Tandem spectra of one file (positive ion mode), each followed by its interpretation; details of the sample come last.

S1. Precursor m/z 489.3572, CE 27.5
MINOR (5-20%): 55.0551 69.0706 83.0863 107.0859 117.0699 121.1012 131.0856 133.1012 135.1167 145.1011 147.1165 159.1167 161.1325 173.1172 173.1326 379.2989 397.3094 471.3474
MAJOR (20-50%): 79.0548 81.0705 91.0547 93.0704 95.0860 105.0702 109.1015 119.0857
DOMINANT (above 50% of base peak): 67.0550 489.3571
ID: Composition C30H49O5+; not identified further. (p = 1.00).
Fragment ions: m/z 55.0551 C4H7+ | m/z 67.0550 C5H7+ | m/z 69.0706 C5H9+ | m/z 79.0548 C6H7+ | m/z 81.0705 C6H9+ | m/z 83.0863 C6H11+ | m/z 91.0547 C7H7+ | m/z 93.0704 C7H9+ | m/z 95.0860 C7H11+ | m/z 105.0702 C8H9+ | m/z 107.0859 C8H11+ | m/z 109.1015 C8H13+ | m/z 117.0699 C9H9+ | m/z 119.0857 C9H11+ | m/z 121.1012 C9H13+ | m/z 131.0856 C10H11+ | m/z 133.1012 C10H13+ | m/z 135.1167 C10H15+ | m/z 145.1011 C11H13+ | m/z 147.1165 C11H15+ | m/z 159.1167 C12H15+ | m/z 161.1325 C12H17+ | m/z 173.1172 C9H17O3+ | m/z 173.1326 C13H17+ | m/z 471.3474 C30H47O4+ | m/z 489.3571 C30H49O5+ (precursor)

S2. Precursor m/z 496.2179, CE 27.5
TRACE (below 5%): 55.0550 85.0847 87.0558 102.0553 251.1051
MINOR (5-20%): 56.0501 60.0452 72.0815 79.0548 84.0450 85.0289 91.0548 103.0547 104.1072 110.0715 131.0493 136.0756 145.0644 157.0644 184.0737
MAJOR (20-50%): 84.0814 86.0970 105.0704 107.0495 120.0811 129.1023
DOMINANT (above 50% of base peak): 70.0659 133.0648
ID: Composition C24H34NO10+; not identified further. (p = 0.99).
Fragment ions: m/z 55.0550 C4H7+ | m/z 79.0548 C6H7+ | m/z 85.0289 C4H5O2+ | m/z 91.0548 C7H7+ | m/z 103.0547 C8H7+ | m/z 105.0704 C8H9+ | m/z 107.0495 C7H7O+ | m/z 131.0493 C9H7O+ | m/z 133.0648 C9H9O+ | m/z 145.0644 C10H9O+ | m/z 157.0644 C11H9O+

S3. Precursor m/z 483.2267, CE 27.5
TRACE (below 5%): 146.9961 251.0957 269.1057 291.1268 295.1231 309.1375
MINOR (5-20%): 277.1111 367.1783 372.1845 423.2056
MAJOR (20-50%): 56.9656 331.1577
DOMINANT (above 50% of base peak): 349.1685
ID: Unknown.

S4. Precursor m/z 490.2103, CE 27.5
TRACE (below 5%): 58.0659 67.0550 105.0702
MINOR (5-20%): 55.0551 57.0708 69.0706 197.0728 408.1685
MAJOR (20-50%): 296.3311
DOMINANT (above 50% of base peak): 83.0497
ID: Unknown.

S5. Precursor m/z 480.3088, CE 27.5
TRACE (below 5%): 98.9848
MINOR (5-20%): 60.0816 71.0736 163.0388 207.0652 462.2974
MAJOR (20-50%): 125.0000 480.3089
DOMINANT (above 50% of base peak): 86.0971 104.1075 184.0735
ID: Lipid: LPC 15:1 (C23H46NO7P, [M+H]+).
Fragment ions: m/z 60.0816 C3H10N+ | m/z 86.0971 C5H12N+ | m/z 98.9848 H4O4P+ | m/z 104.1075 C5H14NO+ | m/z 125.0000 C2H6O4P+ | m/z 163.0388 C9H7O3+ | m/z 184.0735 C5H15NO4P+ | m/z 207.0652 C11H11O4+ | m/z 480.3089 C23H47NO7P+ (precursor)

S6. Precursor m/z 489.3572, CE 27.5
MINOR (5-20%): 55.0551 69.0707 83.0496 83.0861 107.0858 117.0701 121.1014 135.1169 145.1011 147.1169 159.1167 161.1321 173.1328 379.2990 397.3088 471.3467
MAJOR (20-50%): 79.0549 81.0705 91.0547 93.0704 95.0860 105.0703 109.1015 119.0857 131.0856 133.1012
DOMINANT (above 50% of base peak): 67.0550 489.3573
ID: Composition C30H49O5+; not identified further. (p = 1.00).
Fragment ions: m/z 55.0551 C4H7+ | m/z 67.0550 C5H7+ | m/z 69.0707 C5H9+ | m/z 79.0549 C6H7+ | m/z 81.0705 C6H9+ | m/z 83.0496 C5H7O+ | m/z 83.0861 C6H11+ | m/z 91.0547 C7H7+ | m/z 93.0704 C7H9+ | m/z 95.0860 C7H11+ | m/z 105.0703 C8H9+ | m/z 107.0858 C8H11+ | m/z 109.1015 C8H13+ | m/z 117.0701 C9H9+ | m/z 119.0857 C9H11+ | m/z 121.1014 C9H13+ | m/z 131.0856 C10H11+ | m/z 133.1012 C10H13+ | m/z 135.1169 C10H15+ | m/z 145.1011 C11H13+ | m/z 147.1169 C11H15+ | m/z 159.1167 C12H15+ | m/z 161.1321 C12H17+ | m/z 173.1328 C13H17+ | m/z 471.3467 C30H47O4+ | m/z 489.3573 C30H49O5+ (precursor)

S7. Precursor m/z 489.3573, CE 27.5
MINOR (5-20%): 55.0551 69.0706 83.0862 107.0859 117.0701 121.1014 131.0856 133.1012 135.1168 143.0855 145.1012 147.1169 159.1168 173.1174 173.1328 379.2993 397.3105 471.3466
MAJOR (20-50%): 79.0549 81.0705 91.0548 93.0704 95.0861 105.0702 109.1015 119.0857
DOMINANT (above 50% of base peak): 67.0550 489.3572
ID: Composition C30H49O5+; not identified further. (p = 1.00).
Fragment ions: m/z 55.0551 C4H7+ | m/z 67.0550 C5H7+ | m/z 69.0706 C5H9+ | m/z 79.0549 C6H7+ | m/z 81.0705 C6H9+ | m/z 83.0862 C6H11+ | m/z 91.0548 C7H7+ | m/z 93.0704 C7H9+ | m/z 95.0861 C7H11+ | m/z 105.0702 C8H9+ | m/z 107.0859 C8H11+ | m/z 109.1015 C8H13+ | m/z 117.0701 C9H9+ | m/z 119.0857 C9H11+ | m/z 121.1014 C9H13+ | m/z 131.0856 C10H11+ | m/z 133.1012 C10H13+ | m/z 135.1168 C10H15+ | m/z 143.0855 C11H11+ | m/z 145.1012 C11H13+ | m/z 147.1169 C11H15+ | m/z 159.1168 C12H15+ | m/z 173.1174 C9H17O3+ | m/z 173.1328 C13H17+ | m/z 397.3105 C27H41O2+ | m/z 471.3466 C30H47O4+ | m/z 489.3572 C30H49O5+ (precursor)

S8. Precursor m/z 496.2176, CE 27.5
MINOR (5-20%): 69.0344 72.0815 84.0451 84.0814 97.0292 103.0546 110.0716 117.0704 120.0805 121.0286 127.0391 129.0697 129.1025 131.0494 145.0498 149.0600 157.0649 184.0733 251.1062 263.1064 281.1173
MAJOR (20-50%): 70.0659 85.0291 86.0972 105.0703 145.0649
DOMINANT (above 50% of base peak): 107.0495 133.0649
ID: Composition C24H34NO10+; not identified further. (p = 0.99).
Fragment ions: m/z 69.0344 C4H5O+ | m/z 85.0291 C4H5O2+ | m/z 97.0292 C5H5O2+ | m/z 103.0546 C8H7+ | m/z 105.0703 C8H9+ | m/z 107.0495 C7H7O+ | m/z 117.0704 C9H9+ | m/z 121.0286 C7H5O2+ | m/z 127.0391 C6H7O3+ | m/z 129.0697 C10H9+ | m/z 131.0494 C9H7O+ | m/z 133.0649 C9H9O+ | m/z 145.0498 C6H9O4+ | m/z 145.0649 C10H9O+ | m/z 149.0600 C9H9O2+ | m/z 157.0649 C11H9O+ | m/z 263.1064 C18H15O2+

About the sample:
Organism listed for the study: Cucurbita moschata
Mass spectrometer: Q Exactive
Data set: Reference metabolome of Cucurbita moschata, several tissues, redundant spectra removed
